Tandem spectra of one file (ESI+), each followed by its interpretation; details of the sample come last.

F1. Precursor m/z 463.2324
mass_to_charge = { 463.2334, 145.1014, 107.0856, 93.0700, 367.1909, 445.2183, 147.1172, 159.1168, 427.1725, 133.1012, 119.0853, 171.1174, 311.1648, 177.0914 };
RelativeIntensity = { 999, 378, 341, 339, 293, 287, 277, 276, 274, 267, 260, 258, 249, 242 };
Composition C25H35O8+; not identified further. (p = 0.96). Eluted at 9.3 min.
Annotated peaks: 93.0700: C7H9+ | 107.0856: C8H11+ | 119.0853: C9H11+ | 133.1012: C10H13+ | 145.1014: C11H13+ | 147.1172: C11H15+ | 159.1168: C12H15+ | 171.1174: C13H15+ | 177.0914: C11H13O2+ | 311.1648: C20H23O3+ loss of C5H12O5 | 367.1909: C23H27O4+ loss of C2H8O4 | 463.2334: C25H35O8+ (precursor)

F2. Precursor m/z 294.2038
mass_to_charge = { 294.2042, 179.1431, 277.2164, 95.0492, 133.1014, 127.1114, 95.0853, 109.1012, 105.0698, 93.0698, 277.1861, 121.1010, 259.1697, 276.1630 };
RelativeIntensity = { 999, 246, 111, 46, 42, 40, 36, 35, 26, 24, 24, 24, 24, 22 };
C15H29NNaO3+; most likely C15H29NO3 as [M+Na]+. No structure assigned. This ion alone may not settle the call. (p = 0.92). Eluted at 9.7 min.
Annotated peaks: 93.0698: C7H9+ | 95.0492: C6H7O+ loss of C9H22NNaO2 | 95.0853: C7H11+ loss of C8H18NNaO3 | 105.0698: C8H9+ loss of C7H20NNaO3 | 109.1012: C8H13+ loss of C7H16NNaO3 | 121.1010: C9H13+ loss of C6H16NNaO3 | 127.1114: C8H15O+ loss of C7H14NNaO2 | 133.1014: C10H13+ loss of C5H16NNaO3 | 179.1431: C12H19O+ loss of C3H10NNaO2 | 294.2042: C15H29NNaO3+ (precursor)

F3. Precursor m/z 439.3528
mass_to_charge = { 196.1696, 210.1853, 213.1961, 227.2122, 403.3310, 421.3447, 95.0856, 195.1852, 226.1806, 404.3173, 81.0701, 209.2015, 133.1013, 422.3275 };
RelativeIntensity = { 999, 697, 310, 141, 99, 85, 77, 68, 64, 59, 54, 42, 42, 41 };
Composition C25H47N2O4+; not identified further. (p = 0.94). Eluted at 9.7 min.
Annotated peaks: 81.0701: C6H9+ | 95.0856: C7H11+ | 133.1013: C10H13+ | 195.1852: C12H23N2+ | 196.1696: C12H22NO+ | 209.2015: C13H25N2+ | 210.1853: C13H24NO+ | 213.1961: C12H25N2O+ | 226.1806: C13H24NO2+ | 227.2122: C13H27N2O+ | 403.3310: C25H43N2O2+ loss of 2 H2O | 422.3275: C25H44NO4+ loss of NH3

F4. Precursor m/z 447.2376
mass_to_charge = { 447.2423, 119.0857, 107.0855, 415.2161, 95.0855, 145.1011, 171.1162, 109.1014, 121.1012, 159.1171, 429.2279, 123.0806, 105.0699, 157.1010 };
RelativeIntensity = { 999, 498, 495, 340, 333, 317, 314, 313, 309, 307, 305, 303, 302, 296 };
Composition C25H35O7+; not identified further. (p = 0.99). Eluted at 9.8 min.
Annotated peaks: 95.0855: C7H11+ | 105.0699: C8H9+ | 107.0855: C8H11+ | 109.1014: C8H13+ | 119.0857: C9H11+ | 121.1012: C9H13+ | 123.0806: C8H11O+ | 145.1011: C11H13+ | 157.1010: C12H13+ | 159.1171: C12H15+ | 171.1162: C13H15+ | 429.2279: C25H33O6+ loss of H2O | 447.2423: C25H35O7+ (precursor)

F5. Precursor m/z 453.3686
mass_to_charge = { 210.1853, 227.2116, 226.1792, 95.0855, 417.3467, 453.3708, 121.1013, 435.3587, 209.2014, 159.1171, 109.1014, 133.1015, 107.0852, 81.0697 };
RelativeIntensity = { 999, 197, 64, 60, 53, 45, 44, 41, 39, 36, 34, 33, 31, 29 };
Ion formula probably C26H49N2O4+. (p = 0.87). Eluted at 9.9 min.
Annotated peaks: 95.0855: C7H11+ | 121.1013: C9H13+ | 210.1853: C13H24NO+ | 226.1792: C13H24NO2+ | 227.2116: C13H27N2O+ | 417.3467: C26H45N2O2+ loss of 2 H2O | 435.3587: C26H47N2O3+ loss of H2O | 453.3708: C26H49N2O4+ (precursor)

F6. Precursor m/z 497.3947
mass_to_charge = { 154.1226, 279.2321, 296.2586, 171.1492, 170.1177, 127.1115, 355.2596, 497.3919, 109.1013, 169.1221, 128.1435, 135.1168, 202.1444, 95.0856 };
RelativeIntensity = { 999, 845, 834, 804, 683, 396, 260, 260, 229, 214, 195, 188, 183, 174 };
Composition C28H53N2O5+; not identified further. (p = 0.92). Eluted at 10.2 min.
Annotated peaks: 95.0856: C7H11+ | 109.1013: C8H13+ | 127.1115: C8H15O+ | 128.1435: C8H18N+ | 135.1168: C10H15+ | 154.1226: C9H16NO+ | 169.1221: C10H17O2+ | 170.1177: C9H16NO2+ | 171.1492: C9H19N2O+ | 202.1444: C10H20NO3+ | 279.2321: C18H31O2+ | 296.2586: C18H34NO2+ | 355.2596: C19H35N2O4+ loss of C9H18O | 497.3919: C28H53N2O5+ (precursor)

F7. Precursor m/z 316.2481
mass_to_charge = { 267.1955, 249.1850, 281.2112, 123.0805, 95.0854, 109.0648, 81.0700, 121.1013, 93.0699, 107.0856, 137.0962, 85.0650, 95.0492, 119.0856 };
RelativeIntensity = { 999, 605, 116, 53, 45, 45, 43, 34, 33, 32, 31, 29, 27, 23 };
Composition C17H34NO4+; not identified further. (p = 1.00). Eluted at 10.2 min.
Annotated peaks: 81.0700: C6H9+ | 95.0854: C7H11+ | 109.0648: C7H9O+ | 123.0805: C8H11O+ loss of C9H23NO3 | 249.1850: C16H25O2+ loss of CH9NO2 | 267.1955: C16H27O3+ loss of CH7NO | 281.2112: C17H29O3+ loss of H2O + NH3

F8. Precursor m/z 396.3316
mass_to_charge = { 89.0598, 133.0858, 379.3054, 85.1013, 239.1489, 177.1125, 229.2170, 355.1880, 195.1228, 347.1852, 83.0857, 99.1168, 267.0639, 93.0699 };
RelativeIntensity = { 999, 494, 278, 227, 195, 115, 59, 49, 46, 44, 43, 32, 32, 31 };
C20H46NO6+; most likely C20H42O6 as [M+NH4]+. No structure assigned. (p = 0.94). Eluted at 10.4 min.
Annotated peaks: 83.0857: C6H11+ | 85.1013: C6H13+ | 89.0598: C4H9O2+ | 133.0858: C6H13O3+ | 177.1125: C8H17O4+ | 195.1228: C8H19O5+ | 239.1489: C10H23O6+ loss of C10H23N | 379.3054: C20H43O6+ loss of NH3
Ranked candidates for C20H42O6 [M+NH4]+: 2-[2-[2-[2-(2-decoxyethoxy)ethoxy]ethoxy]ethoxy]ethanol, CCCCCCCCCCOCCOCCOCCOCCOCCO: 0.52 | CCCCC(C)CCCCOCCOCCOCCOCCOCCO: 0.06 | CCCCCCC(C)CCOCCOCCOCCOCCOCCO: 0.05 | CC(C)CCCCCCCOCCOCCOCCOCCOCCO: 0.04 | CCCCCC(C)CCCOCCOCCOCCOCCOCCO: 0.04 | not listed: 0.29

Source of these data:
Source given for the study: environmental samples
Instrument: Q Exactive
Study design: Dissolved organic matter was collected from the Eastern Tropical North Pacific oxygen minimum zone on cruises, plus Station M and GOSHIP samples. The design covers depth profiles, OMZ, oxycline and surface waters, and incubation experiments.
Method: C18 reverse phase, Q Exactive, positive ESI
Extract: solid phase extraction (PPL), methanol
Material: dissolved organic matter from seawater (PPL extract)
Data set: Lab ETNP 2017 and 2018
Repository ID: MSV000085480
